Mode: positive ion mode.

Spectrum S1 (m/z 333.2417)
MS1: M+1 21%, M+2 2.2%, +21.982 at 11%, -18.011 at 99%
91.055 [100] C7H7+, 79.054 [38] C6H7+, 105.070 [38] C8H9+, 95.049 [31] C6H7O+, 128.062 [23] C10H8+•, 67.055 [23] C5H7+, 115.054 [22] C9H7+, 117.070 [22] C9H9+, 119.086 [19] C9H11+, 55.018 [18] C3H3O+, 333.243 [18] C21H33O3+ precursor, 55.055 [17] C4H7+, 129.070 [16] C10H9+, 59.050 [16], 103.054 [14] C8H7+, 81.070 [13] C6H9+, 315.232 [12], 131.086 [12] C10H11+
Annotation: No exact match. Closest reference: Corticosterone, CC12CCC(=O)C=C1CCC1C2C(O)CC2(C)C(C(=O)CO)CCC12 ([M+H]+ 347.2217), shifted by -13.9793 (+H2 -O). Formula C21H32O3, [M+H]+. Suggests a carbonyl reduced to CH2. The formula is firmer than the structure. Retention 0.9 min. Collision energy 53.

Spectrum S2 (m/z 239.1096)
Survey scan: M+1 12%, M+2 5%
239.110 [100] C13H19O2S+ precursor, 91.054 [56] C7H7+ (loss of C6H12O2S), 79.055 [40] C6H7+ (loss of C7H12O2S), 95.049 [39] C6H7O+ (loss of C7H12OS), 105.070 [39] C8H9+ (loss of C5H10O2S), 67.055 [25] C5H7+ (loss of C8H12O2S), 58.995 [20] C2H3S+ (loss of C11H16O2), 97.011 [18] C5H5S+ (loss of C8H14O2), 195.085 [18] C11H15OS+ (loss of C2H4O), 115.055 [18] C9H7+ (loss of C4H12O2S), 119.086 [18] C9H11+ (loss of C4H8O2S), 121.102 [18] C9H13+ (loss of C4H6O2S), 109.065 [17] C7H9O+ (loss of C6H10OS), 101.006 [16] C4H5OS+ (loss of C9H14O), 128.062 [16] C10H8+•, 53.039 [15] C4H5+ (loss of C9H14O2S), 93.070 [15] C7H9+ (loss of C6H10O2S), 65.039 [15] C5H5+ (loss of C8H14O2S)
Annotation: Level 4: C13H19O2S+. Retention 1.0 min. Collision energy 53.

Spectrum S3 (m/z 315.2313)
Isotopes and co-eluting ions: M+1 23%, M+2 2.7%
91.054 [100] C7H7+, 128.062 [82] C10H8+•, 129.070 [62] C10H9+ (loss of C11H22O2), 315.233 [52] C21H31O2+ precursor, 115.055 [49] C9H7+, 117.070 [40] C9H9+ (loss of C12H22O2), 105.070 [36] C8H9+, 79.055 [36] C6H7+, 141.070 [34] C11H9+ (loss of C10H22O2), 67.055 [29] C5H7+, 95.049 [26] C6H7O+, 143.086 [26] C11H11+ (loss of C10H20O2), 131.086 [24] C10H11+ (loss of C11H20O2), 55.055 [20] C4H7+, 142.078 [19] C11H10+•, 157.102 [19] C12H13+ (loss of C9H18O2), 155.086 [17] C12H11+ (loss of C9H20O2), 93.070 [14] C7H9+
Annotation: The ion is C21H31O2+. Retention 0.9 min. Collision energy 53.

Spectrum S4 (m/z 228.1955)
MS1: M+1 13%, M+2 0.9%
67.055 [100] C5H7+ (loss of C8H19NO2), 55.055 [82] C4H7+ (loss of C9H19NO2), 95.086 [72] C7H11+ (loss of C6H15NO2), 81.070 [46] C6H9+ (loss of C7H17NO2), 109.102 [24] C8H13+ (loss of C5H13NO2), 69.070 [20] C5H9+ (loss of C8H17NO2), 79.054 [19] C6H7+ (loss of C7H19NO2), 175.149 [17] C13H19+ (loss of 2 H2O + NH3), 83.086 [16] C6H11+ (loss of C7H15NO2), 91.054 [13] C7H7+ (loss of C6H19NO2), 57.070 [12] C4H9+ (loss of C9H17NO2), 93.070 [12] C7H9+ (loss of C6H17NO2), 97.102 [12] C7H13+ (loss of C6H13NO2), 228.197 [10] C13H26NO2+ precursor, 53.039 [10] C4H5+ (loss of C9H21NO2), 193.159 [10] C13H21O+ (loss of H2O + NH3), 65.039 [9] C5H5+ (loss of C8H21NO2), 133.102 [6] C10H13+ (loss of C3H13NO2)
Annotation: The ion is C13H26NO2+. Retention 1.0 min. Collision energy 53.

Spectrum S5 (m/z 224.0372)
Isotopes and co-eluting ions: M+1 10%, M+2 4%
117.058 [100] C8H7N+•, 224.038 [73] C10H10NO3S+ precursor, 90.046 [33] C7H6+•, 148.022 [31] C8H6NS+ (loss of C2H4O3), 183.102 [29], 125.016 [28], 89.039 [17] C7H5+ (loss of C3H5NO3S), 121.011 [15] C7H5S+ (loss of C3H5NO3), 116.050 [14] C8H6N+ (loss of C2H4O3S), 145.053 [14] C9H7NO+•, 160.040 [14] C9H6NO2+ (loss of CH4OS), 132.045 [13] C8H6NO+ (loss of C2H4O2S), 104.050 [11] C7H6N+ (loss of C3H4O3S), 91.055 [9] C7H7+ (loss of C3H3NO3S), 206.029 [8] C10H8NO2S+ (loss of H2O), 91.950 [8], 103.042 [7], 95.049 [7] C6H7O+ (loss of C4H3NO2S)
Annotation: Tentative composition C10H10NO3S+. Retention 1.3 min. Collision energy 53.
Candidates for C10H9NO3S [M+H]+, with the chance of each: 2-methylsulfonyl-1H-indole-3-carbaldehyde, CS(=O)(=O)c1[nH]c2ccccc2c1C=O 33% | 3-methylsulfonyl-1H-quinolin-4-one, CS(=O)(=O)c1c[nH]c2ccccc2c1=O 23% | something else 44%

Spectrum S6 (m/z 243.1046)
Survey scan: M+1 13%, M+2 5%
243.106 [100] C12H19O3S+ precursor, 91.055 [54] C7H7+ (loss of C5H12O3S), 79.055 [37] C6H7+ (loss of C6H12O3S), 105.070 [32] C8H9+ (loss of C4H10O3S), 107.086 [24] C8H11+ (loss of C4H8O3S), 150.104 [23] C10H14O+•, 135.081 [22] C9H11O+ (loss of C3H8O2S), 93.070 [19] C7H9+ (loss of C5H10O3S), 95.049 [16] C6H7O+ (loss of C6H12O2S), 67.055 [12] C5H7+ (loss of C7H12O3S), 133.101 [9] C10H13+ (loss of C2H6O3S), 225.095 [9] C12H17O2S+ (loss of H2O), 65.039 [9] C5H5+ (loss of C7H14O3S), 55.055 [8] C4H7+ (loss of C8H12O3S), 117.070 [8] C9H9+ (loss of C3H10O3S), 81.070 [7] C6H9+ (loss of C6H10O3S), 121.065 [7] C8H9O+ (loss of C4H10O2S), 69.070 [7] C5H9+ (loss of C7H10O3S)
Annotation: Ion C12H19O3S+, likely [M+H]+ of C12H18O3S; structure open. Retention 1.0 min. Collision energy 53.

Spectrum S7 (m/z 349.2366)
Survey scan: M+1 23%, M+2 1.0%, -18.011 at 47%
91.055 [100] C7H7+, 79.054 [80] C6H7+, 95.049 [74] C6H7O+, 55.055 [61] C4H7+, 67.055 [45] C5H7+, 349.238 [44] C21H33O4+ precursor, 53.039 [34] C4H5+, 107.049 [30] C7H7O+, 93.070 [27] C7H9+, 55.018 [26] C3H3O+, 105.070 [25] C8H9+, 65.039 [22] C5H5+, 117.070 [20] C9H9+, 115.055 [19] C9H7+, 69.070 [15] C5H9+, 81.070 [14] C6H9+, 105.045 [14], 59.050 [13]
Annotation: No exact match. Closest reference: Oxandrolone, CC12COC(=O)CC1CCC1C2CCC2(C)C1CCC2(C)O ([M+H]+ 307.2268), shifted by +42.0106 (+C2H2O). Formula C21H32O4, [M+H]+. Treat the relationship as a lead only. Retention 1.0 min. Collision energy 53.

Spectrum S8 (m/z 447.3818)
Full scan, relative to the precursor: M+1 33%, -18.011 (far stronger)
447.384 [100] C29H51O3+ precursor, 55.055 [72] C4H7+, 69.070 [44] C5H9+, 57.070 [39] C4H9+, 91.054 [38] C7H7+, 91.952 [30], 79.054 [25] C6H7+, 67.055 [22] C5H7+, 165.092 [17] C10H13O2+, 81.070 [14] C6H9+, 139.076 [14] C8H11O2+, 105.071 [14] C8H9+, 83.086 [13] C6H11+, 107.086 [11] C8H11+, 325.118 [10], 53.003 [9] C3HO+, 53.039 [7] C4H5+
Annotation: The ion is C29H51O3+. Retention 0.9 min. Collision energy 53.

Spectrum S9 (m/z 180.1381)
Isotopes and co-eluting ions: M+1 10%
180.139 [100] C11H18NO+ precursor, 82.065 [82] C5H8N+ (loss of C6H10O), 124.076 [52] C7H10NO+ (loss of C4H8), 83.049 [31] C5H7O+ (loss of C6H11N), 55.055 [23] C4H7+ (loss of C7H11NO), 79.055 [8] C6H7+ (loss of C5H11NO), 81.057 [7], 95.049 [6] C6H7O+ (loss of C5H11N), 80.050 [6] C5H6N+ (loss of C6H12O), 58.066 [5] C3H8N+ (loss of C8H10O), 96.081 [5] C6H10N+ (loss of C5H8O), 91.055 [4] C7H7+ (loss of C4H11NO), 138.128 [4] C9H16N+ (loss of C2H2O)
Annotation: The ion is C11H18NO+. Retention 1.0 min. Collision energy 53.

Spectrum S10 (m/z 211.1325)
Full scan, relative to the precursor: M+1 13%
211.133 [100] C12H19O3+ precursor, 67.054 [14] C5H7+ (loss of C7H12O3), 55.055 [11] C4H7+ (loss of C8H12O3), 91.055 [10] C7H7+ (loss of C5H12O3), 81.070 [10] C6H9+ (loss of C6H10O3), 79.054 [9] C6H7+ (loss of C6H12O3), 152.105 [8], 87.913 [8], 69.034 [7] C4H5O+ (loss of C8H14O2)
Annotation: Ion C12H19O3+, likely [M+H]+ of C12H18O3; structure open. Retention 0.7 min. Collision energy 53.

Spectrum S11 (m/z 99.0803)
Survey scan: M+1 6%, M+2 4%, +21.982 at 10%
81.070 [100] C6H9+ (loss of H2O), 79.054 [95], 99.081 [94] C6H11O+ precursor, 53.039 [73] C4H5+ (loss of C2H6O), 91.952 [32]
Annotation: Ion C6H11O+, likely [M+H]+ of C6H10O; structure open. Retention 1.0 min. Collision energy 53.
Candidates for C6H10O [M+H]+, with the chance of each: Methylpentynol, C#CC(C)(O)CC 49% | 2-methylpent-4-yn-2-ol, C#CCC(C)(C)O 4% | something else 47%

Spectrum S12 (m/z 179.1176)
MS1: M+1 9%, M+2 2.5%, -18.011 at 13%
137.108 [100] C8H13N2+ (loss of C2H2O), 120.081 [69] C8H10N+ (loss of C2H5NO), 161.108 [62] C10H13N2+ (loss of H2O), 93.070 [51] C7H9+ (loss of C3H6N2O), 91.055 [23] C7H7+ (loss of C3H8N2O), 95.049 [22] C6H7O+ (loss of C4H8N2), 122.084 [17], 179.118 [12] C10H15N2O+ precursor, 103.055 [9] C8H7+ (loss of C2H8N2O), 105.045 [7] C6H5N2+ (loss of C4H10O), 53.039 [6] C4H5+ (loss of C6H10N2O)
Annotation: The ion is C10H15N2O+. Class: Benzene and substituted derivatives. Retention 1.1 min. Collision energy 53.

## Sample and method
Sample origin: Rattus norvegicus
Instrument: Thermo Q Exactive Orbitrap
Material: serum
Time: 3 weeks treatment
Dose: 15 mg/kg/day
Treatment: fluoxetine
Health: control (group housed)
This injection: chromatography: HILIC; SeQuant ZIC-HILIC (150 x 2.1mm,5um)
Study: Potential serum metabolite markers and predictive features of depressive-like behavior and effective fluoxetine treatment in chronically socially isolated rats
